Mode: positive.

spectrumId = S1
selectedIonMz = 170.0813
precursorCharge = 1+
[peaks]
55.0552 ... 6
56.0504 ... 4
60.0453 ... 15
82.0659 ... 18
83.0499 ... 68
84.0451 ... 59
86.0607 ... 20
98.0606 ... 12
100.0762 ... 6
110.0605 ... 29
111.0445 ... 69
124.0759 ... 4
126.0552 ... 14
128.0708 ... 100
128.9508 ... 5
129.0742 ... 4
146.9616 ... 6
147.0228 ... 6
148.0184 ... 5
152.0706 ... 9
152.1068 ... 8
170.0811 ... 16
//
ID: The ion is C8H12NO3+. RT = 109 s.
Annotated peaks: 170.0811: C8H12NO3+ precursor | 152.0706: C8H10NO2+ (loss of H2O) | 128.0708: C6H10NO2+ (loss of C2H2O) | 126.0552: C6H8NO2+ (loss of C2H4O) | 111.0445: C6H7O2+ (loss of C2H5NO) | 110.0605: C6H8NO+ (loss of C2H4O2) | 100.0762: C5H10NO+ (loss of C3H2O2) | 98.0606: C5H8NO+ (loss of C3H4O2) | 86.0607: C4H8NO+ (loss of C4H4O2) | 84.0451: C4H6NO+ (loss of C4H6O2) | 83.0499: C5H7O+ (loss of C3H5NO2) | 82.0659: C5H8N+ (loss of C3H4O3) | 60.0453: C2H6NO+ | 56.0504: C3H6N+ | 55.0552: C4H7+

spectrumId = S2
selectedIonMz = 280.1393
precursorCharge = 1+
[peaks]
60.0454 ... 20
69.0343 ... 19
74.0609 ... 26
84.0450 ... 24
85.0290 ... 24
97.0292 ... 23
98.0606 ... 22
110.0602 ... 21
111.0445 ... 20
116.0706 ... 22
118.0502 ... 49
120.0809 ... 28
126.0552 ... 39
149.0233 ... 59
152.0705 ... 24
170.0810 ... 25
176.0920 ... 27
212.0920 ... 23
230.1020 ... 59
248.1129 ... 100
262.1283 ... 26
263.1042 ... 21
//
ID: C11H22NO7+; most likely C11H21NO7 as [M+H]+. No structure assigned. RT = 106 s.
Annotated peaks: 248.1129: C10H18NO6+ (loss of CH4O) | 212.0920: C10H14NO4+ (loss of CH8O3) | 176.0920: C7H14NO4+ | 170.0810: C8H12NO3+ | 152.0705: C8H10NO2+ | 149.0233: C8H5O3+ | 126.0552: C6H8NO2+ | 120.0809: C8H10N+ | 118.0502: C4H8NO3+ | 116.0706: C5H10NO2+ | 111.0445: C6H7O2+ | 110.0602: C6H8NO+ | 98.0606: C5H8NO+ | 97.0292: C5H5O2+ | 85.0290: C4H5O2+ | 84.0450: C4H6NO+ | 74.0609: C3H8NO+ | 69.0343: C4H5O+ | 60.0454: C2H6NO+

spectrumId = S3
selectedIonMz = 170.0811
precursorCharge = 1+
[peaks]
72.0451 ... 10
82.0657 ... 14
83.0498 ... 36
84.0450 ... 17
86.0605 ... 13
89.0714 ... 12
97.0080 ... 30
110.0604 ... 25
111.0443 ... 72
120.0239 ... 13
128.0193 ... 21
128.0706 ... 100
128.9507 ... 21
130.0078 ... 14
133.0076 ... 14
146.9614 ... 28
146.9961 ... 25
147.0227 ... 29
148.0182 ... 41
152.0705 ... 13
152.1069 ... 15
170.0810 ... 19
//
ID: The ion is C8H12NO3+. RT = 87 s.
Annotated peaks: 170.0810: C8H12NO3+ precursor | 152.0705: C8H10NO2+ (loss of H2O) | 128.0706: C6H10NO2+ (loss of C2H2O) | 111.0443: C6H7O2+ (loss of C2H5NO) | 110.0604: C6H8NO+ (loss of C2H4O2) | 86.0605: C4H8NO+ (loss of C4H4O2) | 84.0450: C4H6NO+ (loss of C4H6O2) | 83.0498: C5H7O+ (loss of C3H5NO2) | 82.0657: C5H8N+ (loss of C3H4O3) | 72.0451: C3H6NO+ (loss of C5H6O2)

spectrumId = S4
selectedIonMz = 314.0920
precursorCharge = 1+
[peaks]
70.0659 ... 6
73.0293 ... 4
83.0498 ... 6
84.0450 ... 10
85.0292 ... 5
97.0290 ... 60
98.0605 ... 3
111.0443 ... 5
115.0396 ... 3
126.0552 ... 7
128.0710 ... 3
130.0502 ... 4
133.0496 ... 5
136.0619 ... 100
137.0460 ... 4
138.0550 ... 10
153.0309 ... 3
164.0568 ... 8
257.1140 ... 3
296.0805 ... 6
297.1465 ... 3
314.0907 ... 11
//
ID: Best ion formula, uncertain: C11H16N5O4S+. RT = 107 s.
Annotated peaks: 314.0907: C11H16N5O4S+ precursor | 164.0568: C6H6N5O+ | 138.0550: C7H8NO2+ | 137.0460: C5H5N4O+ | 133.0496: C5H9O4+ | 130.0502: C5H8NO3+ | 126.0552: C6H8NO2+ | 111.0443: C6H7O2+ | 97.0290: C5H5O2+ | 85.0292: C4H5O2+ | 84.0450: C4H6NO+ | 83.0498: C5H7O+ | 73.0293: C3H5O2+ | 70.0659: C4H8N+
Chance of each structure for C11H15N5O4S [M+H]+: 5'-Deoxy-5'-(methylsulfinyl)adenosine, C[S+]([O-])CC1OC(n2cnc3c(N)ncnc32)C(O)C1O 0.19 | none of these 0.81

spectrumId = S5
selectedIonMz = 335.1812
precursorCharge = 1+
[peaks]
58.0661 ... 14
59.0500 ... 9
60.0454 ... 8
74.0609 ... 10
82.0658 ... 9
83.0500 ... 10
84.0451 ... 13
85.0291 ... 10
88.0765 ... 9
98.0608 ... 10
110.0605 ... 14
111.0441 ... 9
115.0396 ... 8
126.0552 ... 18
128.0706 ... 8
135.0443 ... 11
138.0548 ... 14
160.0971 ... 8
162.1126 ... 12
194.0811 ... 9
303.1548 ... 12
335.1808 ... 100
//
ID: The ion is C14H27N2O7+. This ion alone may not settle the call. RT = 109 s.
Annotated peaks: 335.1808: C14H27N2O7+ precursor | 303.1548: C13H23N2O6+ (loss of CH4O) | 162.1126: C7H16NO3+ | 160.0971: C7H14NO3+ | 138.0548: C7H8NO2+ | 135.0443: C8H7O2+ | 128.0706: C6H10NO2+ | 126.0552: C6H8NO2+ | 115.0396: C5H7O3+ | 111.0441: C6H7O2+ | 110.0605: C6H8NO+ | 98.0608: C5H8NO+ | 88.0765: C4H10NO+ | 85.0291: C4H5O2+ | 84.0451: C4H6NO+ | 83.0500: C5H7O+ | 82.0658: C5H8N+ | 74.0609: C3H8NO+ | 60.0454: C2H6NO+ | 59.0500: C3H7O+ | 58.0661: C3H8N+

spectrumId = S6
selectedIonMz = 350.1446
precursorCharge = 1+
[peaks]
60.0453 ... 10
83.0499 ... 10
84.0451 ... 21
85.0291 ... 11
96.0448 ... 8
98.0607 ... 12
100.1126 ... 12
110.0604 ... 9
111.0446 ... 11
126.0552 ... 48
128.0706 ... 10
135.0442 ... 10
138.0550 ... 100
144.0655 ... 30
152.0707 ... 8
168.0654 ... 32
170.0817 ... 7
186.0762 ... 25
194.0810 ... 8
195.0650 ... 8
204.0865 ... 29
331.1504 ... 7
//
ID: The ion is C14H24NO9+. RT = 108 s.
Annotated peaks: 204.0865: C8H14NO5+ | 186.0762: C8H12NO4+ | 170.0817: C8H12NO3+ | 168.0654: C8H10NO3+ | 152.0707: C8H10NO2+ | 144.0655: C6H10NO3+ | 138.0550: C7H8NO2+ | 135.0442: C8H7O2+ | 128.0706: C6H10NO2+ | 126.0552: C6H8NO2+ | 111.0446: C6H7O2+ | 110.0604: C6H8NO+ | 100.1126: C6H14N+ | 98.0607: C5H8NO+ | 96.0448: C5H6NO+ | 85.0291: C4H5O2+ | 84.0451: C4H6NO+ | 83.0499: C5H7O+ | 60.0453: C2H6NO+

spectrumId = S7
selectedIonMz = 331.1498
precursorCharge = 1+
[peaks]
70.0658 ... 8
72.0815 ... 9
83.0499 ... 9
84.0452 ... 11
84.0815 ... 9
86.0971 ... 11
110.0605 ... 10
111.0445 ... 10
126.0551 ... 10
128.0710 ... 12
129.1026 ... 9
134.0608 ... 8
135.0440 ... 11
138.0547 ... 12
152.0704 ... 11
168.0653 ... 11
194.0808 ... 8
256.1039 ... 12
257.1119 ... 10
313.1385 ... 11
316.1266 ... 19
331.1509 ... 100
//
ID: C14H23N2O7+; most likely C14H22N2O7 as [M+H]+. No structure assigned. RT = 107 s.
Annotated peaks: 331.1509: C14H23N2O7+ precursor | 316.1266: C13H20N2O7+• | 168.0653: C8H10NO3+ | 152.0704: C8H10NO2+ | 138.0547: C7H8NO2+ | 135.0440: C8H7O2+ | 134.0608: C8H8NO+ | 129.1026: C6H13N2O+ | 128.0710: C6H10NO2+ | 126.0551: C6H8NO2+ | 111.0445: C6H7O2+ | 110.0605: C6H8NO+ | 86.0971: C5H12N+ | 84.0815: C5H10N+ | 84.0452: C4H6NO+ | 83.0499: C5H7O+ | 72.0815: C4H10N+ | 70.0658: C4H8N+

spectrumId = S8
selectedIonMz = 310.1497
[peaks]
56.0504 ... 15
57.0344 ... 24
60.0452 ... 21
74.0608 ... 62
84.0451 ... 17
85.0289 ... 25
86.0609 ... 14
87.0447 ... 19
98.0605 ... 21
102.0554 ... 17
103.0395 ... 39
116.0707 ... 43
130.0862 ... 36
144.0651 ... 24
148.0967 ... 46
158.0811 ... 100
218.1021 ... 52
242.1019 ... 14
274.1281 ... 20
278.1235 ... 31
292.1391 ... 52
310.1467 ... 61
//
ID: No confident match or formula. RT = 86 s

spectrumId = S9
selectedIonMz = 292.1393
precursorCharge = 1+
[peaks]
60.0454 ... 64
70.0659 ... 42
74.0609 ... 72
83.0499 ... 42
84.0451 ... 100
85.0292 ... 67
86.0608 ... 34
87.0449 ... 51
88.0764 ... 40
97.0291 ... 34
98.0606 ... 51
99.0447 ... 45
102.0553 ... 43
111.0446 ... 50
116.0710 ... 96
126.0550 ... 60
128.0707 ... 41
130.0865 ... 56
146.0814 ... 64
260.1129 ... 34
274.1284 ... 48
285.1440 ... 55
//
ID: The ion is C12H22NO7+. RT = 110 s.
Annotated peaks: 274.1284: C12H20NO6+ (loss of H2O) | 260.1129: C11H18NO6+ (loss of CH4O) | 146.0814: C6H12NO3+ | 130.0865: C6H12NO2+ | 128.0707: C6H10NO2+ | 126.0550: C6H8NO2+ | 116.0710: C5H10NO2+ | 111.0446: C6H7O2+ | 102.0553: C4H8NO2+ | 99.0447: C5H7O2+ | 98.0606: C5H8NO+ | 97.0291: C5H5O2+ | 88.0764: C4H10NO+ | 87.0449: C4H7O2+ | 86.0608: C4H8NO+ | 85.0292: C4H5O2+ | 84.0451: C4H6NO+ | 83.0499: C5H7O+ | 74.0609: C3H8NO+ | 70.0659: C4H8N+ | 60.0454: C2H6NO+

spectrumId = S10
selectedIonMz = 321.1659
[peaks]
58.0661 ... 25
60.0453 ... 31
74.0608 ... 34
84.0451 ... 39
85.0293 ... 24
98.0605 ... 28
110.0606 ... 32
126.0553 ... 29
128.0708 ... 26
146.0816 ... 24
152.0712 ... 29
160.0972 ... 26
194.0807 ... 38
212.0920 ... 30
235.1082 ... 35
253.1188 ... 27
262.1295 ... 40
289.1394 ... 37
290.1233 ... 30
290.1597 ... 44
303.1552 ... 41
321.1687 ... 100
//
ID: No annotation. RT = 93 s

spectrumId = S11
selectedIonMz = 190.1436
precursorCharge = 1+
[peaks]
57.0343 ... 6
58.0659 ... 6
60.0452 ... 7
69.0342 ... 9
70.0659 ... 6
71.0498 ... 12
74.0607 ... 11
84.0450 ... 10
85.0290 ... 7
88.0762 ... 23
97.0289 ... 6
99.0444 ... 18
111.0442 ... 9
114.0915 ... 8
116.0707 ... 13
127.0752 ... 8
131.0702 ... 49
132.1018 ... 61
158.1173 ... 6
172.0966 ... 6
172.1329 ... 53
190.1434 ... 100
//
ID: The ion is C9H20NO3+. RT = 69 s.
Annotated peaks: 190.1434: C9H20NO3+ precursor | 172.1329: C9H18NO2+ (loss of H2O) | 158.1173: C8H16NO2+ (loss of CH4O) | 132.1018: C6H14NO2+ (loss of C3H6O) | 131.0702: C6H11O3+ (loss of C3H9N) | 127.0752: C7H11O2+ (loss of C2H9NO) | 116.0707: C5H10NO2+ (loss of C4H10O) | 114.0915: C6H12NO+ (loss of C3H8O2) | 99.0444: C5H7O2+ (loss of C4H13NO) | 97.0289: C5H5O2+ (loss of C4H15NO) | 88.0762: C4H10NO+ | 85.0290: C4H5O2+ | 84.0450: C4H6NO+ | 74.0607: C3H8NO+ | 71.0498: C4H7O+ | 70.0659: C4H8N+ | 69.0342: C4H5O+ | 60.0452: C2H6NO+ | 58.0659: C3H8N+ | 57.0343: C3H5O+

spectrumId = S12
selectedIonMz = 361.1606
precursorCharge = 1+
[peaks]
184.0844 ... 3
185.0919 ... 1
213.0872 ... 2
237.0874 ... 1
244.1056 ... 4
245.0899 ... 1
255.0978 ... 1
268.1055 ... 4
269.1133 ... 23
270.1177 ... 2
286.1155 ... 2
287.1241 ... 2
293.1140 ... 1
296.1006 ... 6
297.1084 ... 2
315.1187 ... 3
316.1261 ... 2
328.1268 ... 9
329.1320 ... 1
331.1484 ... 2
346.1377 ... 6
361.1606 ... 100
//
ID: C15H25N2O8+; most likely C15H24N2O8 as [M+H]+. No structure assigned. RT = 101 s.
Annotated peaks: 361.1606: C15H25N2O8+ precursor | 346.1377: C14H22N2O8+• | 328.1268: C14H20N2O7+• | 315.1187: C13H19N2O7+ (loss of C2H6O) | 297.1084: C13H17N2O6+ (loss of C2H8O2) | 296.1006: C13H16N2O6+• | 293.1140: C14H17N2O5+ (loss of CH8O3) | 287.1241: C12H19N2O6+ (loss of C3H6O2) | 269.1133: C12H17N2O5+ (loss of C3H8O3) | 268.1055: C12H16N2O5+• | 255.0978: C11H15N2O5+ | 244.1056: C10H16N2O5+• | 213.0872: C9H13N2O4+ | 185.0919: C8H13N2O3+ | 184.0844: C8H12N2O3+•

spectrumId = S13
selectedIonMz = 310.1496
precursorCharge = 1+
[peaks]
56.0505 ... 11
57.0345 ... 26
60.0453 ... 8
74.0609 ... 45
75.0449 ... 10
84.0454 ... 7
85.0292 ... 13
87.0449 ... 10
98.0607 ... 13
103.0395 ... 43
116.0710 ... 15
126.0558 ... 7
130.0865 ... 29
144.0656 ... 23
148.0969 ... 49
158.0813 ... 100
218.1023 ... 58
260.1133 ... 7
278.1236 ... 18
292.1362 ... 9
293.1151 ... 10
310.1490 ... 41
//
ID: The ion is C12H24NO8+. RT = 104 s.
Annotated peaks: 310.1490: C12H24NO8+ precursor | 278.1236: C11H20NO7+ (loss of CH4O) | 260.1133: C11H18NO6+ (loss of CH6O2) | 218.1023: C9H16NO5+ (loss of C3H8O3) | 158.0813: C7H12NO3+ | 148.0969: C6H14NO3+ | 144.0656: C6H10NO3+ | 130.0865: C6H12NO2+ | 126.0558: C6H8NO2+ | 116.0710: C5H10NO2+ | 103.0395: C4H7O3+ | 98.0607: C5H8NO+ | 87.0449: C4H7O2+ | 85.0292: C4H5O2+ | 84.0454: C4H6NO+ | 75.0449: C3H7O2+ | 74.0609: C3H8NO+ | 60.0453: C2H6NO+ | 57.0345: C3H5O+ | 56.0505: C3H6N+

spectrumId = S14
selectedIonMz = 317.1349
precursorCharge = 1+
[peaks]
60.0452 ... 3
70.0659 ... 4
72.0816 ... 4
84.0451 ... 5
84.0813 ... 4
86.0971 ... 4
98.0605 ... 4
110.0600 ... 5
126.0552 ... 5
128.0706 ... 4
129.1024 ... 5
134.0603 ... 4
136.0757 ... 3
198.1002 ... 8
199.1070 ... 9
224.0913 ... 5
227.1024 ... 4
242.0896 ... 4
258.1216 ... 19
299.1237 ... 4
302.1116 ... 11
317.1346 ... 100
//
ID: C13H21N2O7+; most likely C13H20N2O7 as [M+H]+. No structure assigned. RT = 95 s.
Annotated peaks: 317.1346: C13H21N2O7+ precursor | 302.1116: C12H18N2O7+• | 299.1237: C13H19N2O6+ (loss of H2O) | 258.1216: C11H18N2O5+• | 242.0896: C10H14N2O5+• | 227.1024: C10H15N2O4+ (loss of C3H6O3) | 198.1002: C9H14N2O3+• | 136.0757: C8H10NO+ | 134.0603: C8H8NO+ | 129.1024: C6H13N2O+ | 128.0706: C6H10NO2+ | 126.0552: C6H8NO2+ | 110.0600: C6H8NO+ | 98.0605: C5H8NO+ | 86.0971: C5H12N+ | 84.0813: C5H10N+ | 84.0451: C4H6NO+ | 72.0816: C4H10N+ | 70.0659: C4H8N+ | 60.0452: C2H6NO+

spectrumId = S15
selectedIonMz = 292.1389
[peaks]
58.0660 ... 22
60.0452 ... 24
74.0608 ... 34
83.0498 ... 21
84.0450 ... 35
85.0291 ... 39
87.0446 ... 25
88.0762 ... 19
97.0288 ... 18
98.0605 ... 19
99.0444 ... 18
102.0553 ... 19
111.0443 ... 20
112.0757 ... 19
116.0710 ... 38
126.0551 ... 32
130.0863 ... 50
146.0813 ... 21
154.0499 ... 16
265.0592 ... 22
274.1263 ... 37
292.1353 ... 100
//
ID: Unassigned. RT = 79 s

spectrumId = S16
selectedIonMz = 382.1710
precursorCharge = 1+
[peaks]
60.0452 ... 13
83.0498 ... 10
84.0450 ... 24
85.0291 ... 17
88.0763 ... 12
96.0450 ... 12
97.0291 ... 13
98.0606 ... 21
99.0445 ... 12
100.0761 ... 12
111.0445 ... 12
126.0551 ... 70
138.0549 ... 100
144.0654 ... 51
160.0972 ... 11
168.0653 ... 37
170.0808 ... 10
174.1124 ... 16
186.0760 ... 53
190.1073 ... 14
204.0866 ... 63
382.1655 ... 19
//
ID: C15H28NO10+; most likely C15H27NO10 as [M+H]+. No structure assigned. RT = 80 s.
Annotated peaks: 204.0866: C8H14NO5+ | 190.1073: C8H16NO4+ | 186.0760: C8H12NO4+ | 174.1124: C8H16NO3+ | 170.0808: C8H12NO3+ | 168.0653: C8H10NO3+ | 160.0972: C7H14NO3+ | 144.0654: C6H10NO3+ | 138.0549: C7H8NO2+ | 126.0551: C6H8NO2+ | 111.0445: C6H7O2+ | 100.0761: C5H10NO+ | 99.0445: C5H7O2+ | 98.0606: C5H8NO+ | 97.0291: C5H5O2+ | 96.0450: C5H6NO+ | 88.0763: C4H10NO+ | 85.0291: C4H5O2+ | 84.0450: C4H6NO+ | 83.0498: C5H7O+ | 60.0452: C2H6NO+

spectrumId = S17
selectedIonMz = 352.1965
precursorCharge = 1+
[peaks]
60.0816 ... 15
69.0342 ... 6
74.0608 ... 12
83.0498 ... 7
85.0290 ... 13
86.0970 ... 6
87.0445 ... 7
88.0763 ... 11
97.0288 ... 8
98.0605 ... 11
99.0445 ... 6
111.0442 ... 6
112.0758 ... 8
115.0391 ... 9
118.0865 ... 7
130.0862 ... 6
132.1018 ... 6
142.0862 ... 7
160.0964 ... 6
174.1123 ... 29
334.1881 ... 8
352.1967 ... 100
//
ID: The ion is C15H30NO8+. RT = 70 s.
Annotated peaks: 352.1967: C15H30NO8+ precursor | 334.1881: C15H28NO7+ (loss of H2O) | 174.1123: C8H16NO3+ | 160.0964: C7H14NO3+ | 142.0862: C7H12NO2+ | 132.1018: C6H14NO2+ | 130.0862: C6H12NO2+ | 118.0865: C5H12NO2+ | 115.0391: C5H7O3+ | 112.0758: C6H10NO+ | 111.0442: C6H7O2+ | 99.0445: C5H7O2+ | 98.0605: C5H8NO+ | 97.0288: C5H5O2+ | 88.0763: C4H10NO+ | 87.0445: C4H7O2+ | 86.0970: C5H12N+ | 85.0290: C4H5O2+ | 83.0498: C5H7O+ | 74.0608: C3H8NO+ | 69.0342: C4H5O+ | 60.0816: C3H10N+

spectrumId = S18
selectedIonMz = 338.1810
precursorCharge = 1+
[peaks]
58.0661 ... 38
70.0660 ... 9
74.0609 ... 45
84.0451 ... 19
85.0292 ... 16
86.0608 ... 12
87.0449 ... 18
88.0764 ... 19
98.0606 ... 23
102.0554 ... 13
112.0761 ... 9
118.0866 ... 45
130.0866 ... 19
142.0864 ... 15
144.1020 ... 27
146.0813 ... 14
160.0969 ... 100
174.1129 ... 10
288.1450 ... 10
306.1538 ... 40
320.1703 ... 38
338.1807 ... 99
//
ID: The ion is C14H28NO8+. Class: Organooxygen compounds. RT = 109 s.
Annotated peaks: 338.1807: C14H28NO8+ precursor | 320.1703: C14H26NO7+ (loss of H2O) | 288.1450: C13H22NO6+ (loss of CH6O2) | 174.1129: C8H16NO3+ | 160.0969: C7H14NO3+ | 146.0813: C6H12NO3+ | 144.1020: C7H14NO2+ | 142.0864: C7H12NO2+ | 130.0866: C6H12NO2+ | 118.0866: C5H12NO2+ | 112.0761: C6H10NO+ | 102.0554: C4H8NO2+ | 98.0606: C5H8NO+ | 88.0764: C4H10NO+ | 87.0449: C4H7O2+ | 86.0608: C4H8NO+ | 85.0292: C4H5O2+ | 84.0451: C4H6NO+ | 74.0609: C3H8NO+ | 70.0660: C4H8N+ | 58.0661: C3H8N+

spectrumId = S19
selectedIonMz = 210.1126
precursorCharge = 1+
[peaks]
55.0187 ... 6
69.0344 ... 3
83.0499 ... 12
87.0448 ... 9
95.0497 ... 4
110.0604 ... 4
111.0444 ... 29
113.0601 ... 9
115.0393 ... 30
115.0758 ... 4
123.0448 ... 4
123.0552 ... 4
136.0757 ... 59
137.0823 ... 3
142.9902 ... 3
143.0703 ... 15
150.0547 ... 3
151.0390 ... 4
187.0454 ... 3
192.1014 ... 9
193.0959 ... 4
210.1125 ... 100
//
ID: C11H16NO3+; most likely C11H15NO3 as [M+H]+. No structure assigned. RT = 108 s.
Annotated peaks: 210.1125: C11H16NO3+ precursor | 151.0390: C8H7O3+ (loss of C3H9N) | 150.0547: C8H8NO2+ (loss of C3H8O) | 143.0703: C7H11O3+ (loss of C4H5N) | 136.0757: C8H10NO+ (loss of C3H6O2) | 123.0448: C7H7O2+ (loss of C4H9NO) | 115.0758: C6H11O2+ (loss of C5H5NO) | 115.0393: C5H7O3+ (loss of C6H9N) | 113.0601: C6H9O2+ (loss of C5H7NO) | 111.0444: C6H7O2+ (loss of C5H9NO) | 110.0604: C6H8NO+ | 95.0497: C6H7O+ | 87.0448: C4H7O2+ | 83.0499: C5H7O+ | 69.0344: C4H5O+ | 55.0187: C3H3O+

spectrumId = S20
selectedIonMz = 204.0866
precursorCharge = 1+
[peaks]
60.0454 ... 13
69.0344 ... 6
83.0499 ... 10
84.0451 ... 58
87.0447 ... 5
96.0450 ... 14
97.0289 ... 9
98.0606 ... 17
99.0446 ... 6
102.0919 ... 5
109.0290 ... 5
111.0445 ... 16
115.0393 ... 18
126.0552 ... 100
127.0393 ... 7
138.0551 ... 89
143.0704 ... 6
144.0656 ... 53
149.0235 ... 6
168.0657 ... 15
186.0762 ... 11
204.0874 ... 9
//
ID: The ion is C8H14NO5+. Possibly formed in the source. RT = 90 s.
Annotated peaks: 204.0874: C8H14NO5+ precursor | 186.0762: C8H12NO4+ (loss of H2O) | 168.0657: C8H10NO3+ (loss of 2 H2O) | 144.0656: C6H10NO3+ (loss of C2H4O2) | 143.0704: C7H11O3+ (loss of CH3NO2) | 138.0551: C7H8NO2+ (loss of CH6O3) | 127.0393: C6H7O3+ (loss of C2H7NO2) | 126.0552: C6H8NO2+ (loss of C2H6O3) | 115.0393: C5H7O3+ (loss of C3H7NO2) | 111.0445: C6H7O2+ (loss of C2H7NO3) | 109.0290: C6H5O2+ (loss of C2H9NO3) | 102.0919: C5H12NO+ | 99.0446: C5H7O2+ | 98.0606: C5H8NO+ | 97.0289: C5H5O2+ | 96.0450: C5H6NO+ | 87.0447: C4H7O2+ | 84.0451: C4H6NO+ | 83.0499: C5H7O+ | 69.0344: C4H5O+ | 60.0454: C2H6NO+

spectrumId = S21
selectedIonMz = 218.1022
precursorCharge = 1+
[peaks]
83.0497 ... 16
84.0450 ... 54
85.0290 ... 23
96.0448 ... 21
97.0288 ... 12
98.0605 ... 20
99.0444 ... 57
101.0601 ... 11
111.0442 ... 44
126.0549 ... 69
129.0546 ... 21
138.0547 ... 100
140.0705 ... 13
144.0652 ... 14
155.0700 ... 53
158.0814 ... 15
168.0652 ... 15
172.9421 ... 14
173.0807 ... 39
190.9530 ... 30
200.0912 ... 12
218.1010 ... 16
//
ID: The ion is C9H16NO5+. RT = 74 s.
Annotated peaks: 218.1010: C9H16NO5+ precursor | 173.0807: C8H13O4+ (loss of CH3NO) | 168.0652: C8H10NO3+ (loss of CH6O2) | 158.0814: C7H12NO3+ (loss of C2H4O2) | 155.0700: C8H11O3+ (loss of CH5NO2) | 144.0652: C6H10NO3+ (loss of C3H6O2) | 140.0705: C7H10NO2+ (loss of C2H6O3) | 138.0547: C7H8NO2+ (loss of C2H8O3) | 129.0546: C6H9O3+ (loss of C3H7NO2) | 126.0549: C6H8NO2+ (loss of C3H8O3) | 111.0442: C6H7O2+ | 101.0601: C5H9O2+ | 99.0444: C5H7O2+ | 98.0605: C5H8NO+ | 97.0288: C5H5O2+ | 96.0448: C5H6NO+ | 85.0290: C4H5O2+ | 84.0450: C4H6NO+ | 83.0497: C5H7O+

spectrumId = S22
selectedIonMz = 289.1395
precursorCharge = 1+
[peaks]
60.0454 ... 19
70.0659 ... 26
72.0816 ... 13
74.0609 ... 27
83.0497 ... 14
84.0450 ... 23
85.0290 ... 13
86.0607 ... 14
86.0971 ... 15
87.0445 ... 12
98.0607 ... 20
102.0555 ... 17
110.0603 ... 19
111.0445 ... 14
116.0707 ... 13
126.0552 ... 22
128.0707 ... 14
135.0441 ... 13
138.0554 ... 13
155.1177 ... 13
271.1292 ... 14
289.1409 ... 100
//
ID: The ion is C12H21N2O6+. RT = 107 s.
Annotated peaks: 289.1409: C12H21N2O6+ precursor | 271.1292: C12H19N2O5+ (loss of H2O) | 155.1177: C8H15N2O+ | 138.0554: C7H8NO2+ | 135.0441: C8H7O2+ | 128.0707: C6H10NO2+ | 126.0552: C6H8NO2+ | 116.0707: C5H10NO2+ | 111.0445: C6H7O2+ | 110.0603: C6H8NO+ | 102.0555: C4H8NO2+ | 98.0607: C5H8NO+ | 87.0445: C4H7O2+ | 86.0971: C5H12N+ | 86.0607: C4H8NO+ | 85.0290: C4H5O2+ | 84.0450: C4H6NO+ | 83.0497: C5H7O+ | 74.0609: C3H8NO+ | 72.0816: C4H10N+ | 70.0659: C4H8N+ | 60.0454: C2H6NO+

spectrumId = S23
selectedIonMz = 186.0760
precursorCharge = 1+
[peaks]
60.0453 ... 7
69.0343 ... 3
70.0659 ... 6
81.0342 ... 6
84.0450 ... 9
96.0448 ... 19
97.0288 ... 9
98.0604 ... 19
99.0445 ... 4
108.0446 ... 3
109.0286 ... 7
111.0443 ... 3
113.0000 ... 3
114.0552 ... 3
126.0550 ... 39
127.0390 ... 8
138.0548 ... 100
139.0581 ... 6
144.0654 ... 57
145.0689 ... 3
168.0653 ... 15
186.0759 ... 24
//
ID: The ion is C8H12NO4+. RT = 71 s.
Annotated peaks: 186.0759: C8H12NO4+ precursor | 168.0653: C8H10NO3+ (loss of H2O) | 144.0654: C6H10NO3+ (loss of C2H2O) | 138.0548: C7H8NO2+ (loss of CH4O2) | 127.0390: C6H7O3+ (loss of C2H5NO) | 126.0550: C6H8NO2+ (loss of C2H4O2) | 109.0286: C6H5O2+ (loss of C2H7NO2) | 98.0604: C5H8NO+ (loss of C3H4O3) | 97.0288: C5H5O2+ (loss of C3H7NO2) | 96.0448: C5H6NO+ (loss of C3H6O3) | 84.0450: C4H6NO+ | 81.0342: C5H5O+ | 70.0659: C4H8N+ | 60.0453: C2H6NO+

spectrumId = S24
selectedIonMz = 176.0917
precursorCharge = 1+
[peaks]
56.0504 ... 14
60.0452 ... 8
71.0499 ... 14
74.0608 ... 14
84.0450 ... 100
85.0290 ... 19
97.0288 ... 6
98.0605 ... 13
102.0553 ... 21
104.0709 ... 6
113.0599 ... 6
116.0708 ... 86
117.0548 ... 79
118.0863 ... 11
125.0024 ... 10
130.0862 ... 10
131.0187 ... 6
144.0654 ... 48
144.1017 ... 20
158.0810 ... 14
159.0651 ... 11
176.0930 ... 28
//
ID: C7H14NO4+; most likely C7H13NO4 as [M+H]+. No structure assigned. Class: Carboxylic acids and derivatives. RT = 75 s.
Annotated peaks: 176.0930: C7H14NO4+ precursor | 159.0651: C7H11O4+ (loss of NH3) | 158.0810: C7H12NO3+ (loss of H2O) | 144.0654: C6H10NO3+ (loss of CH4O) | 130.0862: C6H12NO2+ (loss of CH2O2) | 118.0863: C5H12NO2+ (loss of C2H2O2) | 117.0548: C5H9O3+ (loss of C2H5NO) | 116.0708: C5H10NO2+ (loss of C2H4O2) | 113.0599: C6H9O2+ (loss of CH5NO2) | 104.0709: C4H10NO2+ (loss of C3H4O2) | 102.0553: C4H8NO2+ (loss of C3H6O2) | 98.0605: C5H8NO+ (loss of C2H6O3) | 97.0288: C5H5O2+ (loss of C2H9NO2) | 85.0290: C4H5O2+ (loss of C3H9NO2) | 84.0450: C4H6NO+ (loss of C3H8O3) | 74.0608: C3H8NO+ | 71.0499: C4H7O+ | 60.0452: C2H6NO+ | 56.0504: C3H6N+

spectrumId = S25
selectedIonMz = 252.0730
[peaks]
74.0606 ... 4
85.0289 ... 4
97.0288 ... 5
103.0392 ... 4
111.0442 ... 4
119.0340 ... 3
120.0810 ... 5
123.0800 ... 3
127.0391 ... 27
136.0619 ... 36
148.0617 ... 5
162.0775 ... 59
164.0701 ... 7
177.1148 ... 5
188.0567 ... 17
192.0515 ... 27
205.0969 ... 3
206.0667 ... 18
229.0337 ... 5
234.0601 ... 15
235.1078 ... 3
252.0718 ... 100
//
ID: No annotation. RT = 106 s

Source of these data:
Source given for the study: environmental samples
Extract: PPL solid-phase extraction
Material: algae extract 15% in marine DOM
Method: laboratory 12
Project: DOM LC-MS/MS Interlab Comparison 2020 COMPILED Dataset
